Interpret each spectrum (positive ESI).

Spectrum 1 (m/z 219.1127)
55.0549 / 3, 60.0451 / 18 (C2H6NO+), 70.0658 / 3, 72.0813 / 4 (C4H10N+), 82.0657 / 3, 84.0812 / 7 (C5H10N+), 86.0969 / 13, 90.0554 / 14 (C3H8NO2+), 94.0656 / 23 (C6H8N+), 101.0600 / 5 (C5H9O2+), 119.0605 / 24 (C7H7N2+), 120.0809 / 4, 132.0808 / 6 (C9H10N+), 132.1018 / 16, 134.0965 / 7 (C9H12N+), 143.0729 / 10, 146.0964 / 5 (C10H12N+), 147.0916 / 3, 148.1117 / 4, 158.0963 / 62 (C11H12N+), 160.0993 / 10, 173.1072 / 17 (C11H13N2+), 173.1281 / 8, 175.1229 / 100 (C11H15N2+), 176.1273 / 6, 202.1073 / 5, 202.1434 / 4, 219.1127 / 75 (C12H15N2O2+ (precursor))
Interpretation: C12H15N2O2+; most likely C12H14N2O2 as [M+H]+. No structure assigned. (p = 0.77). Observed at 37 s.

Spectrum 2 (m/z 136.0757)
55.9352 / 14, 56.9655 / 20, 70.0660 / 5 (C4H8N+), 72.9378 / 8, 79.0547 / 16 (C6H7+), 80.0501 / 7 (C5H6N+), 81.0706 / 9 (C6H9+), 83.9378 / 5, 90.9480 / 5, 91.0546 / 75 (C7H7+), 93.0705 / 7 (C7H9+), 95.0493 / 6 (C6H7O+), 107.0495 / 11 (C7H7O+), 107.0856 / 7, 108.0448 / 6 (C6H6NO+), 108.0812 / 13 (C7H10N+), 109.0648 / 8 (C7H9O+), 118.0656 / 8 (C8H8N+), 119.0495 / 38 (C8H7O+), 136.0756 / 100 (C8H10NO+ (precursor))
Interpretation: Composition C8H10NO+; not identified further. (p = 1.00). Observed at 40 s.

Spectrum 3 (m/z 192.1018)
56.0502 / 2, 70.0658 / 2, 82.0654 / 2, 84.0448 / 2, 84.0813 / 12 (C5H10N+), 112.0757 / 2, 120.0806 / 2, 123.0555 / 2, 133.0652 / 3 (C9H9O+), 134.0963 / 2, 146.0267 / 2, 146.0600 / 2, 146.0963 / 72 (C10H12N+), 147.1004 / 3, 148.0758 / 2, 148.1123 / 8 (C10H14N+), 150.0909 / 3, 163.0869 / 2, 163.1228 / 9, 164.1064 / 6 (C10H14NO+), 174.0905 / 3, 175.1226 / 4, 176.1064 / 4, 192.1016 / 100 (C11H14NO2+ (precursor))
Interpretation: Composition C11H14NO2+; not identified further. (p = 0.99). Observed at 39 s.

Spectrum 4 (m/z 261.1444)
56.0501 / 5 (C3H6N+), 70.0658 / 18 (C4H8N+), 72.0814 / 7 (C4H10N+), 81.0342 / 6 (C5H5O+), 82.0652 / 5 (C5H8N+), 83.0608 / 9 (C4H7N2+), 84.0449 / 42 (C4H6NO+), 84.0812 / 60 (C5H10N+), 86.0969 / 100 (C5H12N+), 87.1002 / 6, 88.0762 / 4, 101.0713 / 4, 102.0553 / 14 (C4H8NO2+), 116.0709 / 11 (C5H10NO2+), 120.0809 / 10 (C8H10N+), 129.0662 / 4, 129.1024 / 33 (C6H13N2O+), 130.0863 / 20 (C6H12NO2+), 132.1019 / 53 (C6H14NO2+), 141.0660 / 4 (C6H9N2O2+), 147.1127 / 34 (C6H15N2O2+), 190.1214 / 4, 197.1283 / 55 (C10H17N2O2+), 201.1221 / 4, 242.1507 / 16, 243.1121 / 5, 243.1328 / 34, 244.1364 / 4
Interpretation: C11H21N2O5+; most likely C11H20N2O5 as [M+H]+. No structure assigned. (p = 0.96). Observed at 39 s.
Structure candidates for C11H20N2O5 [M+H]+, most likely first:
- Glu-Leu, CC(C)CC(NC(=O)C(N)CCC(=O)O)C(=O)O: 19%
- glutamylisoleucine, CCC(C)C(NC(=O)C(N)CCC(=O)O)C(=O)O: 10%
- not listed: 71%

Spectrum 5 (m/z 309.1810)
56.0502 / 2 (C3H6N+), 70.0658 / 19 (C4H8N+), 72.0814 / 8 (C4H10N+), 84.0448 / 3 (C4H6NO+), 84.0813 / 33 (C5H10N+), 85.0847 / 3, 86.0971 / 10 (C5H12N+), 98.0604 / 3 (C5H8NO+), 110.0714 / 4, 116.0702 / 6 (C5H10NO2+), 120.0807 / 6 (C8H10N+), 128.0709 / 4 (C6H10NO2+), 129.1019 / 5 (C6H13N2O+), 130.0860 / 8 (C6H12NO2+), 132.0806 / 2 (C9H10N+), 136.0756 / 4 (C8H10NO+), 147.1127 / 4 (C6H15N2O2+), 166.0861 / 2 (C9H12NO2+), 192.1019 / 3 (C11H14NO2+), 195.1119 / 3, 200.0701 / 3, 209.1281 / 6 (C11H17N2O2+), 213.1230 / 6 (C10H17N2O3+), 263.1369 / 2, 278.1611 / 3, 279.1696 / 4 (C15H23N2O3+), 291.1691 / 4, 309.1803 / 100 (C16H25N2O4+ (precursor))
Interpretation: Composition C16H25N2O4+; not identified further. (p = 0.92). Observed at 38 s.

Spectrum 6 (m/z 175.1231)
60.0563 / 2, 70.0657 / 3 (C4H8N+), 82.0656 / 1, 84.0813 / 1, 94.0655 / 7 (C6H8N+), 108.0809 / 1, 116.0707 / 2, 118.0654 / 1, 120.0808 / 1 (C8H10N+), 130.0650 / 1, 132.0809 / 1 (C9H10N+), 133.0885 / 1, 134.0963 / 2 (C9H12N+), 143.0727 / 2, 146.0962 / 1 (C10H12N+), 147.0915 / 1, 148.1120 / 33 (C10H14N+), 149.1156 / 2, 158.0963 / 16 (C11H12N+), 160.0992 / 2, 175.1229 / 100 (C11H15N2+ (precursor))
Interpretation: Composition C11H15N2+; not identified further. (p = 0.97). Observed at 37 s.

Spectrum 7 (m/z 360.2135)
55.0549 / 4, 70.0658 / 19 (C4H8N+), 72.0814 / 67 (C4H10N+), 75.0135 / 5, 81.0339 / 5 (C5H5O+), 84.0447 / 5 (C4H6NO+), 84.0813 / 53 (C5H10N+), 86.0969 / 100 (C5H12N+), 87.1006 / 5, 88.0398 / 7 (C3H6NO2+), 98.0720 / 5 (C4H8N3+), 116.0705 / 6 (C5H10NO2+), 129.1021 / 23 (C6H13N2O+), 130.0860 / 20 (C6H12NO2+), 133.0609 / 8 (C4H9N2O3+), 143.1176 / 4 (C7H15N2O+), 147.1131 / 18 (C6H15N2O2+), 148.0605 / 13 (C5H10NO4+), 175.1193 / 9, 185.1647 / 56 (C10H21N2O+), 213.1598 / 16 (C11H21N2O2+), 315.1472 / 6
Interpretation: C16H30N3O6+; most likely C16H29N3O6 as [M+H]+. No structure assigned. (p = 0.97). Observed at 41 s.

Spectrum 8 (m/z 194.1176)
55.0550 / 2 (C4H7+), 56.0502 / 1 (C3H6N+), 58.0659 / 7 (C3H8N+), 70.0656 / 2 (C4H8N+), 84.0813 / 7 (C5H10N+), 94.0654 / 5 (C6H8N+), 95.0608 / 1, 101.0600 / 1 (C5H9O2+), 107.0494 / 3 (C7H7O+), 123.0558 / 1, 125.0599 / 1 (C7H9O2+), 133.0760 / 2, 134.0961 / 2 (C9H12N+), 135.0440 / 20 (C8H7O2+), 135.0913 / 4, 147.0995 / 1, 148.0756 / 3 (C9H10NO+), 148.1119 / 7 (C10H14N+), 152.0698 / 1, 153.0546 / 2, 159.0802 / 5 (C11H11O+), 166.0859 / 2 (C9H12NO2+), 175.1223 / 2, 176.0700 / 1, 176.1068 / 10 (C11H14NO+), 177.1013 / 1, 188.9247 / 5, 194.1175 / 100 (C11H16NO2+ (precursor))
Interpretation: Composition C11H16NO2+; not identified further. (p = 0.97). Observed at 37 s.

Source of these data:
Source: Rattus norvegicus
MS platform: Q Exactive
Run details: method: C18 reverse phase, positive mode, Q Exactive; material: feces; time: time point 1; extract: methanol-water methanol-water (1:1); latitude and longitude as deposited: 42.06 N, 87.67 W; strain: Sprague Dawley; treatment: prebiotic diet (GOS and polydextrose)
Title: ONR Primary - Stool and Plasma
MassIVE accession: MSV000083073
